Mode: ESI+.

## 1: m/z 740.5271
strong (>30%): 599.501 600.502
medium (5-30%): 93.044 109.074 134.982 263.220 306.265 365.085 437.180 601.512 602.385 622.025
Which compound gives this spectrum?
phosphatidylethanolamine; PE 36:4; C41H74NO8P; [M+H]+. tR 4.3 min.

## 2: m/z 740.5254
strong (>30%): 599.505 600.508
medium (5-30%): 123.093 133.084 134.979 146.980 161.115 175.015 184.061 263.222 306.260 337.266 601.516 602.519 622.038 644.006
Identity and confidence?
Ion C41H75NO8P+, likely [M+H]+ of C41H74NO8P; structure open. Class: Glycerophospholipids. tR 4.3 min.

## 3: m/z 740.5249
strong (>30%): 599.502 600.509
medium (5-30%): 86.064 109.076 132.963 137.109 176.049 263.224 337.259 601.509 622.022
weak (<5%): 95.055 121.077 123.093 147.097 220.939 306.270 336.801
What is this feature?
phosphatidylethanolamine; PE 36:4; C41H74NO8P; [M+H]+. Sum composition; the individual chains are not resolved. tR 4.4 min.

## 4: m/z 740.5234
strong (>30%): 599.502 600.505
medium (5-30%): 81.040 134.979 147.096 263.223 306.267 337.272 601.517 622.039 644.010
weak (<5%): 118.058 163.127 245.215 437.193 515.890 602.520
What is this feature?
phosphatidylethanolamine; PE 36:4; C41H74NO8P; [M+H]+. Sum composition; the individual chains are not resolved. tR 4.4 min.

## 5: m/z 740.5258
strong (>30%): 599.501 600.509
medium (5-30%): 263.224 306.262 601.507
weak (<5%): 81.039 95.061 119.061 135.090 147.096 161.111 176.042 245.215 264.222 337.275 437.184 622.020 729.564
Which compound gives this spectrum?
Fragment formulas: 600.509 C35H71NO4P+, 599.501 C39H67O4+, 306.262 C16H36NO4+. Level 3: PE 36:4 | C41H74NO8P | [M+H]+. tR 4.6 min.

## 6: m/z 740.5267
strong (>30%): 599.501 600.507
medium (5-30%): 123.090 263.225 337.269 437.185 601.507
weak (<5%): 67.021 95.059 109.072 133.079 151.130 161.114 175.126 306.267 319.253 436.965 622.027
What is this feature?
[M+H]+ of PE 36:4, C41H74NO8P (rule-based lipid annotation). Only the total of carbons and double bonds is known. tR 4.6 min.

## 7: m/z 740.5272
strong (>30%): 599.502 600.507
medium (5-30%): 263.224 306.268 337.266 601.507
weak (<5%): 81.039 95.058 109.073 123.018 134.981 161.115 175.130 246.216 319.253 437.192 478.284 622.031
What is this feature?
Level 3: PE 36:4 | C41H74NO8P | [M+H]+. Only the total of carbons and double bonds is known. tR 4.6 min.

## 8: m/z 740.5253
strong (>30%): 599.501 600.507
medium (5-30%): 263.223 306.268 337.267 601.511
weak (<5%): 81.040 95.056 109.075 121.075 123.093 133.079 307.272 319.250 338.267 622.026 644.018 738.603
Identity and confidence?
[M+H]+ of PE 36:4, C41H74NO8P (rule-based lipid annotation). tR 4.7 min.

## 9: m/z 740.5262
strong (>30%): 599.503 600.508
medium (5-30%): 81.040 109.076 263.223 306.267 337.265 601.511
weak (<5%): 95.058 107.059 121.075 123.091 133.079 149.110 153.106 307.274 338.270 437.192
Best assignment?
[M+H]+ of PE 36:4, C41H74NO8P (rule-based lipid annotation). Sum composition; the individual chains are not resolved. tR 4.7 min.

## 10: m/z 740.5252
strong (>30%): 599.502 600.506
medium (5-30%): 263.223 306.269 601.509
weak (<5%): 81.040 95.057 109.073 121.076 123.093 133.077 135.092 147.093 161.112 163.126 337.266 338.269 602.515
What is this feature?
PE 36:4, C41H74NO8P, [M+H]+; phosphatidylethanolamine by its class-specific fragments. Only the total of carbons and double bonds is known. tR 4.9 min.

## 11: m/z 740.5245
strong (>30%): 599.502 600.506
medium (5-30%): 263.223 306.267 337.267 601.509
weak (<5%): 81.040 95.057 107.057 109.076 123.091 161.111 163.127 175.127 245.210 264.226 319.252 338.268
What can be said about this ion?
Lipid: PE 36:4 (C41H74NO8P, [M+H]+). Sum composition; the individual chains are not resolved. tR 5.0 min.

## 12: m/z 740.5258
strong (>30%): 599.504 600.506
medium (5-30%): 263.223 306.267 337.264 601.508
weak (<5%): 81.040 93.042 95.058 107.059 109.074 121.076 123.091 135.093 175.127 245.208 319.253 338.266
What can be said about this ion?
Fragments are those of a phosphatidylethanolamine. Mass fits PE 36:4, C41H74NO8P, as [M+H]+. tR 5.0 min.

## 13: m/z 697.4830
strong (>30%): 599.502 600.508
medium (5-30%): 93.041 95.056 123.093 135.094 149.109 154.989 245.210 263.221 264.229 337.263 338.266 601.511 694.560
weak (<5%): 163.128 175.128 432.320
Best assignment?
Ion C39H70O8P+, likely [M+H]+ of C39H69O8P; structure open. Class: Glycerophospholipids. tR 5.3 min.

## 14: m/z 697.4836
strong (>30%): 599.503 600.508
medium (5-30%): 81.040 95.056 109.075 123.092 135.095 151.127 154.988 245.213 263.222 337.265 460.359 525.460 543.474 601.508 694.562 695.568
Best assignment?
Fragments: 599.503 C39H67O4+, 263.222 C14H31O4+. Ion C39H70O8P+, likely [M+H]+ of C39H69O8P; structure open. Class: Glycerophospholipids. tR 5.3 min.

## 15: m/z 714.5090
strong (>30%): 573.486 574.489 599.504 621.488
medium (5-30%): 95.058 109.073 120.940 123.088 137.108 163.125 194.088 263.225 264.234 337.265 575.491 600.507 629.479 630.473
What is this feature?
[M+H]+ of PE 34:3, C39H72NO8P (rule-based lipid annotation). tR 5.4 min.

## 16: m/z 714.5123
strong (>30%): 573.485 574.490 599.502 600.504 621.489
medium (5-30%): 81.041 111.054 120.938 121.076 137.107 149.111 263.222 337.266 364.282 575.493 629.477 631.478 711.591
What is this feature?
Fragments: 573.485 C37H65O4+, 263.222 C14H31O4+. Fragments are those of a phosphatidylethanolamine. Mass fits PE 34:3, C39H72NO8P, as [M+H]+. tR 5.5 min.

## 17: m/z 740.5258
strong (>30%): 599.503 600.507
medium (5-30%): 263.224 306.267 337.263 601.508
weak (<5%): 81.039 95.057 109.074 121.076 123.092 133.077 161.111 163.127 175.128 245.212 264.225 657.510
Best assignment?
[M+H]+ of PE 36:4, C41H74NO8P (rule-based lipid annotation). tR 5.5 min.

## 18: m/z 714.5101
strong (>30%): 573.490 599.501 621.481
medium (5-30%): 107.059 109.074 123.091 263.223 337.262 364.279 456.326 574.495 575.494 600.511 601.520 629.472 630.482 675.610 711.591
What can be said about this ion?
[M+H]+ of PE 34:3, C39H72NO8P (rule-based lipid annotation). tR 5.5 min.

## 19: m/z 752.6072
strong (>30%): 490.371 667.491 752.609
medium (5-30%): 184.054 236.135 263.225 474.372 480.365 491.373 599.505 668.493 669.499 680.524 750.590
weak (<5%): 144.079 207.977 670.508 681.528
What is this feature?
No annotation. tR 5.5 min.

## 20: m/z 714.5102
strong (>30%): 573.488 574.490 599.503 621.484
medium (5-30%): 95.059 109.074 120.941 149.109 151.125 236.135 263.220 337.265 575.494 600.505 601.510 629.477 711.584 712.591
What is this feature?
phosphatidylethanolamine; PE 34:3; C39H72NO8P; [M+H]+. tR 5.5 min.

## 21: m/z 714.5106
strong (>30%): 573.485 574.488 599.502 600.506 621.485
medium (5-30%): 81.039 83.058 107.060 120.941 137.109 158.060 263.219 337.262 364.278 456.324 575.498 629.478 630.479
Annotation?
PE 34:3, C39H72NO8P, [M+H]+; phosphatidylethanolamine by its class-specific fragments. tR 5.6 min.

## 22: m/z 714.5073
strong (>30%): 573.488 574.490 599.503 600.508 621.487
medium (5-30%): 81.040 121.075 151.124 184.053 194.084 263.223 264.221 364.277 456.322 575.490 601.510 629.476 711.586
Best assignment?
PE 34:3, C39H72NO8P, [M+H]+; phosphatidylethanolamine by its class-specific fragments. tR 5.6 min.

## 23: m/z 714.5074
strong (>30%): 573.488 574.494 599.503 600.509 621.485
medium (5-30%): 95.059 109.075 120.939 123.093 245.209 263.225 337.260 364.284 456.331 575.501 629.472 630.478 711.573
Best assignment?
PE 34:3, C39H72NO8P, [M+H]+; phosphatidylethanolamine by its class-specific fragments. tR 5.6 min.

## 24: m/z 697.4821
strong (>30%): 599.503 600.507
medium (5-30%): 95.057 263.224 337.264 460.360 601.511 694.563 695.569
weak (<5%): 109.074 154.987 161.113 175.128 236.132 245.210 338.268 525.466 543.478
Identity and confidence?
Ion C39H70O8P+, likely [M+H]+ of C39H69O8P; structure open. Class: Glycerophospholipids. tR 5.6 min.

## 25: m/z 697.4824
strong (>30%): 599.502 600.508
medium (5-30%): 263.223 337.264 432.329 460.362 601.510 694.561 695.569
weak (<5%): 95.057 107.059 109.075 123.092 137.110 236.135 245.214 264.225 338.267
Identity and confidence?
Fragment formulas: 599.502 C39H67O4+, 263.223 C14H31O4+. Ion C39H70O8P+, likely [M+H]+ of C39H69O8P; structure open. Class: Glycerophospholipids. tR 5.7 min.

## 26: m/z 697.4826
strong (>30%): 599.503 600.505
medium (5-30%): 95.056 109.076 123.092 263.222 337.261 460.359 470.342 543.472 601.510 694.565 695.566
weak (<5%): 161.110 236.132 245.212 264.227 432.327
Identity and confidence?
Ion C39H70O8P+, likely [M+H]+ of C39H69O8P; structure open. Class: Glycerophospholipids. tR 5.7 min.

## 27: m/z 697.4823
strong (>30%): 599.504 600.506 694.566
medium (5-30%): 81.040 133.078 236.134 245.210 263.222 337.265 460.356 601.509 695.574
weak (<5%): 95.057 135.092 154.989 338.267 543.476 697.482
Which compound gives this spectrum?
Ion C39H70O8P+, likely [M+H]+ of C39H69O8P; structure open. Class: Glycerophospholipids. tR 5.8 min.

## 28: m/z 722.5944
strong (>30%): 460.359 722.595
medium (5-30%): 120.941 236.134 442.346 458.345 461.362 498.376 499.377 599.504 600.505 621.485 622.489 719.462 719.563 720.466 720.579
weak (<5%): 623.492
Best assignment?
Unassigned. tR 5.9 min.

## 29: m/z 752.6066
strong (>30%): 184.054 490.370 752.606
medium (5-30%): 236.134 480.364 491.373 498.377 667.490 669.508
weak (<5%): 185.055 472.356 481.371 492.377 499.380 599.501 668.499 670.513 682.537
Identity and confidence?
No confident match or formula. tR 5.9 min.

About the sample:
Organism: Trametes hirsuta
Acquired on: impact HD
Run details: setting: wild collected, mushroom festival, rural; extract: methanol; material: mushroom fruiting body tissue
Dataset: Mount Pisgah Mushrooms 2019 Samples
